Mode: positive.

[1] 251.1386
131.0603 74 C8H7N2+
133.0770 58 C8H9N2+
137.0712 70 C7H9N2O+
145.0741 214
146.0827 88 C9H10N2+•
157.0749 105 C10H9N2+ loss of C3H10O3
159.0909 352 C10H11N2+ loss of C3H8O3
160.0651 68
160.0979 140 C7H14NO3+ loss of C6H5N
161.0699 50 C9H9N2O+ loss of C4H10O2
161.1030 81
171.0922 71 C11H11N2+ loss of C2H8O3
173.0691 51
173.1066 112 C11H13N2+ loss of C2H6O3
174.0802 81
174.1111 73 C8H16NO3+ loss of C5H3N
177.1015 103 C10H13N2O+ loss of C3H6O2
178.1115 66
187.0884 76
187.1239 88 C12H15N2+ loss of CH2O2 + H2O
189.0989 69
205.0971 764 C11H13N2O2+ loss of C2H6O
206.0981 60
215.1164 59 C13H15N2O+ loss of 2 H2O
231.1113 73
233.1278 444 C13H17N2O2+ loss of H2O
234.1302 60
251.1390 999 C13H19N2O3+ precursor
Result: Likely formula C13H18N2O3 ([M+H]+, ion C13H19N2O3+). Observed at 1.1 min.

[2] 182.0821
77.0396 37 C6H5+ phenyl
91.0554 999 C7H7+ benzyl/tropylium
92.0586 106
94.0656 33
95.0502 427 C6H7O+ from *c1ccc(O)cc1
96.0527 23
103.0531 39
107.0495 235 C7H7O+ hydroxybenzyl
108.0518 23
109.0658 52 C7H9O+ from *Cc1ccc(O)cc1
117.0575 37
118.0650 106
119.0497 676 C8H7O+ loss of CH5NO2
120.0523 55
122.0605 53
123.0441 420 C7H7O2+ loss of C2H5NO
124.0470 37
135.0574 20
136.0755 435 C8H10NO+ tyrosine immonium
137.0745 33
139.0602 38
147.0456 41
164.0810 63
Result: C9H11NO3, seen as [M+H]+. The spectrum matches Tyrosine, NC(Cc1ccc(O)cc1)C(=O)O (MSI level 2). Belongs to Organic acids and derivatives > Carboxylic acids and derivatives. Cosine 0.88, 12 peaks. Observed at 0.6 min.

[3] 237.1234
99.0439 46 C5H7O2+
104.0521 78
108.0464 44
109.9928 50
118.0644 70 C8H8N+
131.0602 100 C8H7N2+
132.0759 65
133.0756 159 C8H9N2+
145.0746 212
146.0837 999 C9H10N2+•
147.0906 340 C9H11N2+ loss of C3H6O3
149.0683 82
150.1036 48
155.0333 44
159.0922 102 C10H11N2+ loss of C2H6O3
160.0919 57
161.0708 53 C9H9N2O+ loss of C3H8O2
174.0599 51
175.0860 164 C10H11N2O+ loss of C2H6O2
177.0672 68 C9H9N2O2+ loss of C3H8O
178.0964 63
188.0978 51
189.1070 57
192.0977 52
219.1102 87
219.1578 100
235.1038 46
237.1223 846 C12H17N2O3+ precursor
Result: Likely formula C12H16N2O3 ([M+H]+, ion C12H17N2O3+). Observed at 1.3 min.

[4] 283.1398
94.0649 135 C6H8N+
106.0670 110
108.0448 131 C6H6NO+
110.0592 146 C6H8NO+
112.0860 111 C5H10N3+
117.0660 156 C4H9N2O2+
118.0647 136 C8H8N+
119.0712 151 C5H11O3+
120.0797 157 C8H10N+
132.0807 399 C9H10N+
133.0853 117
134.0968 999 C9H12N+
135.0957 153
147.0888 101
152.0567 106
159.0907 97 C10H11N2+
160.0750 111 C10H10NO+
161.1076 160 C10H13N2+
162.0908 416 C10H12NO+
163.0971 102
176.1163 104
177.1029 128 C10H13N2O+
178.0869 207 C10H12NO2+
204.1109 110
205.0957 148 C11H13N2O2+ loss of CH6N2O2
206.0810 292 C11H12NO3+ loss of CH7N3O
265.1304 163 C12H17N4O3+ loss of H2O
281.1487 107
Result: Likely formula C12H18N4O4 ([M+H]+, ion C12H19N4O4+). Likely class: Carboxylic acids and derivatives. Observed at 1.3 min.

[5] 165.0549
56.9728 81
77.0385 185 C6H5+ loss of C3H4O3
77.0541 87
91.0549 321 C7H7+ loss of C2H2O3
94.0417 97
95.0494 999 C6H7O+ loss of C3H2O2
96.0526 132
102.0504 80
103.0554 95 C8H7+ loss of CH2O3
104.0567 90
107.0635 155
107.0813 101
108.0646 109
108.0826 124
109.0783 94
110.0590 131
118.0463 87
119.0492 568 C8H7O+ loss of CH2O2
120.0558 124 C8H8O+•
121.0595 141
123.0443 533 C7H7O2+ loss of C2H2O
123.0894 144
124.0783 83
138.0892 98
146.0711 380
147.0419 81
147.0931 108
163.1237 131
Result: Composition C9H9O3+; not identified further. Observed at 0.6 min.

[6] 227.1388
94.0669 63
95.0610 57 C5H7N2+
96.0832 59
107.0607 74 C6H7N2+
108.0663 86 C3H10NO3+
121.0751 87 C7H9N2+
122.0806 81 C4H12NO3+
124.0721 58
135.0917 780 C8H11N2+ loss of C3H8O3
136.0982 289
137.1071 65 C8H13N2+ loss of C3H6O3
139.0812 58
149.0686 75
149.1074 999 C9H13N2+ loss of C2H6O3
150.1095 192
151.0881 76
162.1164 127 C10H14N2+•
163.1229 257 C10H15N2+ loss of CH2O2 + H2O
164.1269 57
165.1021 81 C9H13N2O+ loss of C2H6O2
166.1042 54
179.1170 317 C10H15N2O+ loss of CH4O2
191.1171 439 C11H15N2O+ loss of 2 H2O
192.1199 120
194.0791 71
209.1270 460 C11H17N2O2+ loss of H2O
210.1302 84
227.1383 683 C11H19N2O3+ precursor
Result: Likely formula C11H18N2O3 ([M+H]+, ion C11H19N2O3+). Observed at 0.6 min.

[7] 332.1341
97.0280 29
106.0634 62
108.0812 570 C7H10N+
109.0838 60
123.0668 48
124.0758 144 C7H10NO+
134.0603 133 C8H8NO+
136.0751 161 C8H10NO+
137.0801 42
138.0177 55 C6H4NO3+
152.0701 999 C8H10NO2+
153.0748 90
154.0859 60 C8H12NO2+
164.0363 35
164.0727 31
165.0555 34
170.0824 68 C8H12NO3+
182.0794 71
190.0497 102
208.0623 35
226.0712 45 C10H12NO5+
235.0693 63
236.0548 142 C11H10NO5+ loss of C3H12O3
237.0604 40
271.1056 62
314.1240 286 C14H20NO7+ loss of H2O
315.1255 37
332.1339 204 C14H22NO8+ precursor
Result: Composition C14H22NO8+; not identified further. Likely class: Pyridines and derivatives. Observed at 0.6 min.

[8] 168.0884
83.0482 23
94.0410 29
97.0394 65 C4H5N2O+ loss of C2H5N3
98.0722 139 C4H8N3+ loss of C2H2N2O
99.0548 23
109.0405 147 C5H5N2O+ loss of CH5N3
109.0764 82
111.0414 51
124.0511 93 C5H6N3O+ loss of CH4N2
126.0662 999 C5H8N3O+ loss of CH2N2
127.0497 96
127.0684 84
151.0608 283 C6H7N4O+ loss of NH3
152.0632 40
Result: Likely formula C6H9N5O ([M+H]+, ion C6H10N5O+). Likely class: Diazines. Observed at 0.9 min.

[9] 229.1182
92.0510 176
107.0587 234
108.0638 91
118.0639 198 C8H8N+
119.0615 104 C7H7N2+
120.0693 216 C7H8N2+•
121.0760 599 C7H9N2+
130.0639 179 C9H8N+ loss of CH9NO4
132.0677 141 C8H8N2+•
133.0750 740 C8H9N2+ loss of C2H8O4
134.0811 114
135.0909 245 C8H11N2+ loss of C2H6O4
137.0693 198
139.0870 182 C7H11N2O+ loss of C3H6O3
145.0770 389 C9H9N2+ loss of CH8O4
146.0833 242 C9H10N2+•
147.0910 999 C9H11N2+ loss of CH6O4
148.0954 112
149.0706 158 C8H9N2O+ loss of C2H8O3
151.0865 291 C8H11N2O+ loss of C2H6O3
157.0774 186
163.0850 321
165.0993 127
167.0792 102
175.0856 601 C10H11N2O+ loss of 3 H2O
193.0962 395 C10H13N2O2+ loss of 2 H2O
211.1068 260 C10H15N2O3+ loss of H2O
229.1180 155 C10H17N2O4+ precursor
Result: Likely formula C10H16N2O4 ([M+H]+, ion C10H17N2O4+). Likely class: Diazines. Observed at 1.2 min.

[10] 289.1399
121.0759 378 C7H9N2+
132.0682 242 C8H8N2+•
133.0748 445 C8H9N2+
134.0805 328 C5H12NO3+
137.0715 228 C7H9N2O+
147.0922 633 C9H11N2+
149.0710 337 C8H9N2O+
161.0685 253
161.1064 581 C10H13N2+
162.0772 266 C6H12NO4+
163.0866 696 C9H11N2O+
173.0697 231 C10H9N2O+
175.0864 846 C10H11N2O+
176.0883 248
177.1033 308 C10H13N2O+
181.0961 338 C9H13N2O2+
189.1024 799 C11H13N2O+
191.0809 310 C10H11N2O2+ loss of C2H10O4
193.0953 793
199.1075 538 C9H15N2O3+ loss of C3H6O3
205.0965 373 C11H13N2O2+ loss of CH8O4
211.1075 459 C10H15N2O3+ loss of C2H6O3
217.0975 999 C12H13N2O2+ loss of H8O4
235.1068 667 C12H15N2O3+ loss of 3 H2O
253.1169 359 C12H17N2O4+ loss of 2 H2O
256.1296 325
271.1291 575 C12H19N2O5+ loss of H2O
289.1383 663 C12H21N2O6+ precursor
Result: Likely formula C12H20N2O6 ([M+H]+, ion C12H21N2O6+). Likely class: Diazines. Observed at 0.7 min.
Possible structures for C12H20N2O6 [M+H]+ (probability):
4-[6-(2,3,4-trihydroxybutyl)pyrazin-2-yl]butane-1,2,3-triol, OCC(O)C(O)Cc1cncc(CC(O)C(O)CO)n1 (0.09)
4-[5-(2,3,4-trihydroxybutyl)pyrazin-2-yl]butane-1,2,3-triol, OCC(O)C(O)Cc1cnc(CC(O)C(O)CO)cn1 (in silico) (0.06)
other (0.85)

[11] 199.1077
80.0480 145
94.0638 201
95.0626 215
103.0572 149
107.0592 315 C6H7N2+ loss of C3H8O3
108.0696 138
109.0760 418 C6H9N2+ loss of C3H6O3
117.0588 176
118.0645 706 C8H8N+ loss of CH7NO3
120.0797 649 C8H10N+ loss of CH5NO3
121.0766 154 C7H9N2+ loss of C2H6O3
122.0834 819 C7H10N2+•
123.0554 212 C6H7N2O+ loss of C3H8O2
123.0911 375 C7H11N2+ loss of C2H4O3
124.0984 325
126.0535 160
134.0928 137
135.0908 545 C8H11N2+ loss of CH2O2 + H2O
136.0752 313 C8H10NO+ loss of CH5NO2
136.0931 174
137.0730 184
138.0546 219 C7H8NO2+ loss of C2H7NO
138.0784 999 C7H10N2O+•
139.0855 325 C7H11N2O+ loss of C2H4O2
146.0592 195 C9H8NO+ loss of 2 H2O + NH3
151.0851 278
181.1323 152
197.1295 160
Result: Likely formula C9H14N2O3 ([M+H]+, ion C9H15N2O3+). Observed at 1.0 min.

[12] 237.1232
91.0570 39
117.0580 52
118.0654 115 C8H8N+
120.0799 62 C8H10N+
130.0637 60
133.0507 49
145.0750 239 C9H9N2+ loss of C3H8O3
146.0606 144 C9H8NO+ loss of C3H9NO2
146.0835 999 C9H10N2+•
147.0666 134 C9H9NO+•
147.0895 325
148.0747 422 C9H10NO+ loss of C3H7NO2
149.0777 53
159.0915 158 C10H11N2+ loss of C2H6O3
161.0701 41 C9H9N2O+ loss of C3H8O2
163.0880 40
164.0706 42 C9H10NO2+ loss of C3H7NO
170.0834 39
173.1073 57 C11H13N2+ loss of CH2O2 + H2O
174.0586 40
175.0869 102 C10H11N2O+ loss of C2H6O2
176.0955 56
189.0981 87
192.0643 571 C10H10NO3+ loss of C2H7N
193.0691 75
219.1130 99 C12H15N2O2+ loss of H2O
235.1064 39
237.1225 881 C12H17N2O3+ precursor
Result: Likely formula C12H16N2O3 ([M+H]+, ion C12H17N2O3+). Observed at 1.3 min.

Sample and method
Source: Solanum tuberosum
Mass spectrometer: maXis Impact
Study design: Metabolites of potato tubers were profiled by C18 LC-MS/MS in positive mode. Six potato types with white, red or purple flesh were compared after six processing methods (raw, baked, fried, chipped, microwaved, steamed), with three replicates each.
This injection: material: potato tuber; flesh color: White; treatment: Fries; method: C18 reversed-phase, positive polarity, maXis Impact; strain: Atlantic
Data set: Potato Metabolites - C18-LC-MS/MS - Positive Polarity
Keywords: Potato metabolites
